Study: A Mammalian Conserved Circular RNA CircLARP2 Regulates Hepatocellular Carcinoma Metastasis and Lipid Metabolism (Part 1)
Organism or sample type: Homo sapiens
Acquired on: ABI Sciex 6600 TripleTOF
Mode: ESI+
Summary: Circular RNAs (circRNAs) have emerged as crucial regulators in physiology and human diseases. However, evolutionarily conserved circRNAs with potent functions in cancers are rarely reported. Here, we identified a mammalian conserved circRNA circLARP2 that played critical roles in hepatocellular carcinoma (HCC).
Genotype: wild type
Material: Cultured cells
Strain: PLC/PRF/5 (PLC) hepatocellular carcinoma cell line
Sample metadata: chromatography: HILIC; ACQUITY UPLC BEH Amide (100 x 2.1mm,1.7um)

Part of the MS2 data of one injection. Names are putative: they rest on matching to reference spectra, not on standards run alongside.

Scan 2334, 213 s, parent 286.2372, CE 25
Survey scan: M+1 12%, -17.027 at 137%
strong [above 50% of base peak]: m/z 251.2001 [C16H27O2+ (H2O + NH3 lost)] 269.2104 [C16H29O3+ (NH3 lost)]
medium [10-50%]: m/z 141.1272 [C9H17O+] 155.1425 [C10H19O+] 223.2048 [C15H27O+ (CH5NO2 lost)] 233.1896 [C16H25O+ (2 H2O + NH3 lost)]
weak [below 10%]: m/z 80.9482 81.0703 [C6H9+] 90.9769 95.0858 [C7H11+] 97.0652 113.0965 121.1008 123.1172 127.1116 [C8H15O+] 149.1327 205.1942 215.1795 [C16H23+ (H9NO3 lost)] 220.9054 222.8992 226.1802 [C13H24NO2+ (C3H8O lost)] 240.9115
Which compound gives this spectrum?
Likely formula C16H28O3 ([M+NH4]+, ion C16H32NO3+).

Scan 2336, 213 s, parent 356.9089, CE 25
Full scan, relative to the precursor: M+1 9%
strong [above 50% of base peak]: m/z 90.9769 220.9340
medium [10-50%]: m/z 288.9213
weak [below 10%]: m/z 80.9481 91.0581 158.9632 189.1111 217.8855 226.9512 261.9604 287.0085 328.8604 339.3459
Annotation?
No annotation.

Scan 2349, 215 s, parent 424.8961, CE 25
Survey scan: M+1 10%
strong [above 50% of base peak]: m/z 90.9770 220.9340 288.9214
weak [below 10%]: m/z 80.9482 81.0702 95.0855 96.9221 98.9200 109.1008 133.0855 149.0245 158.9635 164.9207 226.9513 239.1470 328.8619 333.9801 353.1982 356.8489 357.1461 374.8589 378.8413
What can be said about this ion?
Unassigned.

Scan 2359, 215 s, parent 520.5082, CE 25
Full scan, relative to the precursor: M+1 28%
strong [above 50% of base peak]: m/z 264.2681 [C18H34N+] 502.4973 [C34H64NO+ (H2O lost)] 520.5095 [C34H66NO2+ (precursor)]
medium [10-50%]: m/z 280.2629 [C18H34NO+] 282.2775 363.1898 419.2528 475.3155
weak [below 10%]: m/z 81.0703 [C6H9+] 83.0859 [C6H11+] 89.0601 90.9767 95.0859 [C7H11+] 97.1016 [C7H13+] 121.1013 [C9H13+] 133.0859 135.1164 [C10H15+] 252.2693 [C17H34N+] 316.8675 362.1872 384.8540 418.2527
Identity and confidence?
Lipid: Cer 18:1;O2/16:0 (C34H67NO3, [M+H-H2O]+).

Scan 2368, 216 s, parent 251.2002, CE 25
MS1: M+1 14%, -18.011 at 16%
strong [above 50% of base peak]: m/z 251.2001 [C16H27O2+ (precursor)]
medium [10-50%]: m/z 95.0858 [C7H11+] 121.1010 [C9H13+] 135.0803 [C9H11O+] 215.1789 [C16H23+ (2 H2O lost)] 233.1894 [C16H25O+ (H2O lost)]
weak [below 10%]: m/z 79.0547 [C6H7+] 81.0702 [C6H9+] 93.0702 [C7H9+] 107.0856 [C8H11+] 109.1013 [C8H13+] 113.0961 [C7H13O+] 119.0856 [C9H11+] 127.1115 [C8H15O+] 133.1008 [C10H13+] 135.1166 [C10H15+] 141.1269 [C9H17O+] 147.1164 [C11H15+] 149.0958 [C10H13O+] 149.1321 [C11H17+] 159.1168 191.1790 [C14H23+ (C2H4O2 lost)]
Identity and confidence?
Composition C16H27O2+; not identified further.

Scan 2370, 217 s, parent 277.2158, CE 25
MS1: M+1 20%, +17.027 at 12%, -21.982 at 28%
strong [above 50% of base peak]: m/z 277.2155 [C18H29O2+ (precursor)]
medium [10-50%]: m/z 90.9770 259.2054 [C18H27O+ (H2O lost)]
weak [below 10%]: m/z 81.0700 [C6H9+] 93.0701 [C7H9+] 95.0857 [C7H11+] 107.0857 [C8H11+] 109.0644 [C7H9O+] 109.1008 [C8H13+] 119.0854 [C9H11+] 121.1008 [C9H13+] 123.0800 [C8H11O+] 133.1003 [C10H13+] 135.1163 [C10H15+] 137.0591 [C8H9O2+] 147.1170 [C11H15+] 149.1320 [C11H17+] 153.1272 [C10H17O+] 165.0905 [C10H13O2+] 217.1941 241.1941 248.9384
Identity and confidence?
Composition C18H29O2+; not identified further.

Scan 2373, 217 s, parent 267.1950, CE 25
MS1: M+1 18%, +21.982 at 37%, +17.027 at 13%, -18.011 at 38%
strong [above 50% of base peak]: m/z 267.1964 [C16H27O3+ (precursor)]
medium [10-50%]: m/z 81.0702 [C6H9+] 85.1014 [C6H13+] 90.9770 95.0858 [C7H11+] 98.9843 100.0758 107.0855 [C8H11+] 109.0647 [C7H9O+] 109.1012 [C8H13+] 111.0805 [C7H11O+] 121.1011 [C9H13+] 133.1009 [C10H13+] 214.2072 220.9052 226.8915 235.1692 [C15H23O2+ (CH4O lost)] 239.2003 [C15H27O2+ (CO lost)] 244.9024 249.1846 [C16H25O2+ (H2O lost)]
weak [below 10%]: m/z 147.1164 [C11H15+] 231.1740 [C16H23O+ (2 H2O lost)]
Annotation?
Composition C16H27O3+; not identified further.

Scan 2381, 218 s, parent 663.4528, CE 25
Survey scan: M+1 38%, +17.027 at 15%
strong [above 50% of base peak]: m/z 495.2648 [C30H40O4P+] 551.3272 [C34H48O4P+]
medium [10-50%]: m/z 439.2021 [C26H32O4P+] 607.3897 [C38H56O4P+ (C4H8 lost)] 663.4520 [C42H64O4P+ (precursor)]
weak [below 10%]: m/z 184.0727 383.1407 [C22H24O4P+] 459.7891 551.4684
What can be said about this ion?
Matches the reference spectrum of Tris(2,4-di-tert-butylphenyl)phosphate. Formula C42H63O4P, ion [M+H]+, structure CC(C)(C)c1ccc(OP(=O)(Oc2ccc(C(C)(C)C)cc2C(C)(C)C)Oc2ccc(C(C)(C)C)cc2C(C)(C)C)c(C(C)(C)C)c1. Compound class: Organic phosphoric acids and derivatives.

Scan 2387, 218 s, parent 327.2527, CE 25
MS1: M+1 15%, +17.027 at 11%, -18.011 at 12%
strong [above 50% of base peak]: m/z 327.2526 [C19H35O4+ (precursor)]
medium [10-50%]: m/z 80.9484 81.0702 [C6H9+] 83.0859 [C6H11+] 89.0601 95.0857 [C7H11+] 97.1015 [C7H13+] 109.1015 [C8H13+] 111.1168 [C8H15+] 123.1169 [C9H15+] 127.1117 [C8H15O+] 128.9536 129.9875 133.0857 135.1166 [C10H15+] 137.1325 [C10H17+] 217.1946 [C16H25+] 225.2215 [C15H29O+] 235.2058 [C16H27O+ (C3H8O3 lost)] 271.2257
weak [below 10%]: m/z 207.2111 [C15H27+] 259.9460
What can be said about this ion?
Composition C19H35O4+; not identified further.

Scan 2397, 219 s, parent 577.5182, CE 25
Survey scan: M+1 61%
strong [above 50% of base peak]: m/z 577.5161 [C37H69O4+ (precursor)]
medium [10-50%]: m/z 81.0704 [C6H9+] 83.0861 [C6H11+] 95.0859 [C7H11+] 109.1017 [C8H13+] 265.2518 [C18H33O+]
weak [below 10%]: m/z 80.9480 85.1014 [C6H13+] 90.9767 97.1016 [C7H13+] 107.0860 [C8H11+] 111.1166 [C8H15+] 121.1009 [C9H13+] 123.1164 [C9H15+] 135.1165 [C10H15+] 137.1321 [C10H17+] 184.0732 [C9H12O4+•] 215.0847 239.0942 239.2354 247.2418 [C18H31+] 288.9223
Annotation?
Composition C37H69O4+; not identified further. Likely class: Glycerolipids.

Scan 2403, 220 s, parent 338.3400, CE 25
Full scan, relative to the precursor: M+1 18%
strong [above 50% of base peak]: m/z 338.3405 [C22H44NO+ (precursor)]
medium [10-50%]: m/z 83.0859 [C6H11+] 95.0857 [C7H11+] 97.1015 [C7H13+] 109.1013 [C8H13+] 303.3031 321.3147 [C22H41O+ (NH3 lost)]
weak [below 10%]: m/z 80.9483 81.0705 [C6H9+] 82.9450 85.1015 [C6H13+] 90.9767 100.0755 [C5H10NO+] 111.1170 [C8H15+] 114.0910 [C6H12NO+] 121.1008 [C9H13+] 123.1164 [C9H15+] 125.1319 [C9H17+] 128.1067 [C7H14NO+] 135.1166 [C10H15+] 149.1318 [C11H17+] 163.1474 [C12H19+]
Annotation?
Likely formula C22H43NO ([M+H]+, ion C22H44NO+). Likely class: Fatty Acyls.

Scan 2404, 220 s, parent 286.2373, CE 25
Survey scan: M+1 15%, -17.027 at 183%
strong [above 50% of base peak]: m/z 251.2000 [C16H27O2+ (H2O + NH3 lost)] 269.2106 [C16H29O3+ (NH3 lost)]
medium [10-50%]: m/z 141.1271 [C9H17O+] 155.1428 [C10H19O+] 223.2050 [C15H27O+ (CH5NO2 lost)] 233.1898 [C16H25O+ (2 H2O + NH3 lost)]
weak [below 10%]: m/z 80.9484 81.0699 [C6H9+] 90.9767 95.0857 97.0647 [C6H9O+] 121.1011 [C9H13+] 123.1164 [C9H15+] 127.1113 135.1165 [C10H15+] 205.1944 [C15H25+ (CH7NO3 lost)] 214.0005 215.1781 222.8989 226.1786 240.9090 269.2449
What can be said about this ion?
Likely formula C16H28O3 ([M+NH4]+, ion C16H32NO3+).

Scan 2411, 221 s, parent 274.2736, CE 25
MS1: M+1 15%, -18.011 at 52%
strong [above 50% of base peak]: m/z 274.2733 [C16H36NO2+ (precursor)]
weak [below 10%]: m/z 90.9770 106.0864 [C4H12NO2+] 256.2629 [C16H34NO+ (H2O lost)]
What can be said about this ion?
Composition C16H36NO2+; not identified further.
Candidates, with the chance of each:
- Palmitic acid, CCCCCCCCCCCCCCCC(=O)O as [M+NH4]+: 9%
- Lauryldiethanolamine, CCCCCCCCCCCCN(CCO)CCO as [M+H]+: 5%
- something else: 86%

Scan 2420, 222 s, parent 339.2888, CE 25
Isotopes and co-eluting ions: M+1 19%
strong [above 50% of base peak]: m/z 339.2887 [C21H39O3+ (precursor)]
medium [10-50%]: m/z 81.0701 [C6H9+] 83.0858 [C6H11+] 95.0858 [C7H11+] 97.1014 [C7H13+] 135.1167 [C10H15+] 322.3177
weak [below 10%]: m/z 80.9481 82.9453 85.1015 [C6H13+] 90.9768 97.0650 [C6H9O+] 107.0858 [C8H11+] 109.1012 [C8H13+] 111.1170 [C8H15+] 121.1010 [C9H13+] 123.1169 [C9H15+] 149.1323 [C11H17+] 203.0649 265.2537 [C18H33O+ (C3H6O2 lost)] 279.2307 304.3079
What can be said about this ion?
Composition C21H39O3+; not identified further. Likely class: Glycerolipids.

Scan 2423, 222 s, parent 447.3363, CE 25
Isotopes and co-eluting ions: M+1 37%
strong [above 50% of base peak]: m/z 185.1069 [C12H13N2+] 447.3362 [C30H43N2O+ (precursor)]
medium [10-50%]: m/z 183.0914 [C12H11N2+]
weak [below 10%]: m/z 81.0703 [C6H9+] 83.0858 90.9768 95.0860 [C7H11+] 97.1013 109.1011 [C8H13+] 123.1169 133.1009 184.0993 242.9254 245.2269 263.2370 267.1486 281.1654 295.1801 309.1956 337.2275 351.2428 365.2586
What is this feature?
Likely formula C30H42N2O ([M+H]+, ion C30H43N2O+). Likely class: Benzene and substituted derivatives.

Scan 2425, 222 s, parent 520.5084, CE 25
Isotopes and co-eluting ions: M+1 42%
strong [above 50% of base peak]: m/z 264.2679 [C18H34N+] 502.4975 [C34H64NO+ (H2O lost)] 520.5088 [C34H66NO2+ (precursor)]
medium [10-50%]: m/z 280.2631 [C18H34NO+] 282.2791 [C18H36NO+]
weak [below 10%]: m/z 80.9481 81.0702 [C6H9+] 83.0860 [C6H11+] 89.0599 90.9769 95.0856 [C7H11+] 97.1014 [C7H13+] 107.0859 121.1014 [C9H13+] 133.0860 135.1163 [C10H15+] 252.2684 [C17H34N+] 256.2630 299.0613 316.8671 384.8511 419.2541
Best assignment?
Head-group and chain ions give ceramide: Cer 18:1;O2/16:0, C34H67NO3, [M+H-H2O]+.

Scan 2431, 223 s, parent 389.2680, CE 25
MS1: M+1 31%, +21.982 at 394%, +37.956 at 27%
strong [above 50% of base peak]: m/z 149.0231 [C8H5O3+]
medium [10-50%]: m/z 90.9769 111.1168 [C8H15+] 167.0332 [C8H7O4+]
weak [below 10%]: m/z 80.9483 129.1272 [C8H17O+] 173.2128 238.9076 238.9347 254.9122 295.7806 325.1835 337.7578
Best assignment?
Composition C24H37O4+; not identified further. Likely class: Benzene and substituted derivatives.
Candidates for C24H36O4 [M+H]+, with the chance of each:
- 2-O-(2-cyclohexylethyl) 1-O-octyl benzene-1,2-dicarboxylate, CCCCCCCCOC(=O)c1ccccc1C(=O)OCCC1CCCCC1: 6%
- 2-O-(2-ethylcyclohexyl) 1-O-octyl benzene-1,2-dicarboxylate, CCCCCCCCOC(=O)c1ccccc1C(=O)OC1CCCCC1CC: 6%
- CCCCC(CC)COC(=O)c1ccccc1C(=O)OCCC1CCCCC1: 6%
- something else: 82%

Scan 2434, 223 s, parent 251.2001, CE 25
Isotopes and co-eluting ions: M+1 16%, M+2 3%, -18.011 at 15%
strong [above 50% of base peak]: m/z 251.2003 [C16H27O2+ (precursor)]
medium [10-50%]: m/z 81.0704 [C6H9+] 95.0858 [C7H11+] 121.1010 [C9H13+] 135.0804 [C9H11O+] 215.1789 [C16H23+ (2 H2O lost)] 233.1895 [C16H25O+ (H2O lost)]
weak [below 10%]: m/z 79.0545 [C6H7+] 80.9482 93.0702 [C7H9+] 97.0652 [C6H9O+] 107.0855 [C8H11+] 109.1013 [C8H13+] 113.0962 [C7H13O+] 119.0855 [C9H11+] 127.1118 [C8H15O+] 131.0854 [C10H11+] 133.1008 [C10H13+] 135.1165 [C10H15+] 141.1274 [C9H17O+] 149.0958 [C10H13O+] 149.1321 [C11H17+]
Identity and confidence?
Composition C16H27O2+; not identified further.

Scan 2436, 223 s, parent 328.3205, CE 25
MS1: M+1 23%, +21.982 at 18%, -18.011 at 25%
strong [above 50% of base peak]: m/z 328.3209 [C20H42NO2+ (precursor)]
medium [10-50%]: m/z 129.9872 311.2936 [C20H39O2+ (NH3 lost)]
weak [below 10%]: m/z 80.9484 81.0705 [C6H9+] 83.0861 [C6H11+] 89.0602 90.9769 95.0859 [C7H11+] 97.1013 [C7H13+] 109.1016 [C8H13+] 133.0859 137.0603 192.9388 214.8986 214.9196 259.9459 275.2004 283.2629 [C18H35O2+ (C2H7N lost)] 293.2104 310.3092 311.2239
Which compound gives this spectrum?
Composition C20H42NO2+; not identified further.

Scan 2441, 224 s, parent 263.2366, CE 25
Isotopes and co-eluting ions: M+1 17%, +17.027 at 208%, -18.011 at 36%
strong [above 50% of base peak]: m/z 263.2358 [C18H31O+ (precursor)]
medium [10-50%]: m/z 80.9482 81.0705 [C6H9+] 90.9769 95.0858 [C7H11+] 109.1011 [C8H13+] 245.2257 [C18H29+ (H2O lost)]
weak [below 10%]: m/z 83.0860 [C6H11+] 93.0700 [C7H9+] 119.0852 [C9H11+] 121.1006 [C9H13+] 123.1162 [C9H15+] 132.9863 133.1007 [C10H13+] 135.1159 147.1161 [C11H15+] 149.1317 [C11H17+] 151.1473 [C11H19+] 161.1318 [C12H17+] 163.1467 175.1470 194.9343
Which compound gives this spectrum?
Composition C18H31O+; not identified further.
